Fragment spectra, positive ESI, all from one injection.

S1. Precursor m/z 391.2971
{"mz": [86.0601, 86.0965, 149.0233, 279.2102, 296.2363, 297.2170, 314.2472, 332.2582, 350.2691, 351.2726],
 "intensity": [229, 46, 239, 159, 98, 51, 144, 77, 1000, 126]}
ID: No annotation. Elutes at 3.6 min.

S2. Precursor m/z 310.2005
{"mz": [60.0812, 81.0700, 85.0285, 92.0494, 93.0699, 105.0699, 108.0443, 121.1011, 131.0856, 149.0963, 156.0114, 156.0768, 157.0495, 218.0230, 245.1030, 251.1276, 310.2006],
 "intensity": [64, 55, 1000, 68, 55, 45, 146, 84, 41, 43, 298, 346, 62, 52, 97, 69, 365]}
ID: acylcarnitine; CAR 10:3; C17H27NO4; [M+H]+. Double-bond position and branching are not determined. Elutes at 3.6 min.
Peak assignments: 60.0812: C3H10N+; 81.0700: C6H9+; 85.0285: C4H5O2+; 92.0494: C6H6N+; 93.0699: C7H9+; 105.0699: C8H9+; 108.0443: C6H6NO+; 121.1011: C9H13+; 131.0856: C10H11+; 149.0963: C10H13O+; 157.0495: C7H9O4+; 251.1276: C14H19O4+; 310.2006: C17H28NO4+ precursor

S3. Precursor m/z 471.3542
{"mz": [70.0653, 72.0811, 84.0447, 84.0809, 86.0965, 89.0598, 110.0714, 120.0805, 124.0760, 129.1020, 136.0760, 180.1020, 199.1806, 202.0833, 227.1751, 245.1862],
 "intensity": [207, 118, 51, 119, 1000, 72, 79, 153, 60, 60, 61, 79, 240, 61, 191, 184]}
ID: Composition C24H47N4O5+; not identified further. Confidence 0.99. Elutes at 3.7 min.
Peak assignments: 70.0653: C4H8N+; 72.0811: C4H10N+; 84.0447: C4H6NO+; 84.0809: C5H10N+; 86.0965: C5H12N+; 110.0714: C5H8N3+; 120.0805: C8H10N+; 124.0760: C7H10NO+; 129.1020: C6H13N2O+; 136.0760: C8H10NO+; 180.1020: C10H14NO2+; 199.1806: C11H23N2O+; 227.1751: C12H23N2O2+; 245.1862: C12H25N2O3+

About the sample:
Organism or sample type: Homo sapiens
Acquired on: Q Exactive
Preparation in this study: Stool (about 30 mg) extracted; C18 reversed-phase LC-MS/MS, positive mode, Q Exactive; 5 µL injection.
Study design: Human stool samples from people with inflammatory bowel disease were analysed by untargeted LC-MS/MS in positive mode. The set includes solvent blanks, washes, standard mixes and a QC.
This injection: clinical group: inflammatory bowel disease; material: feces; method: C18 reversed-phase, positive mode, Q Exactive
Project: SEED - Hyperbaric
Keywords: stool
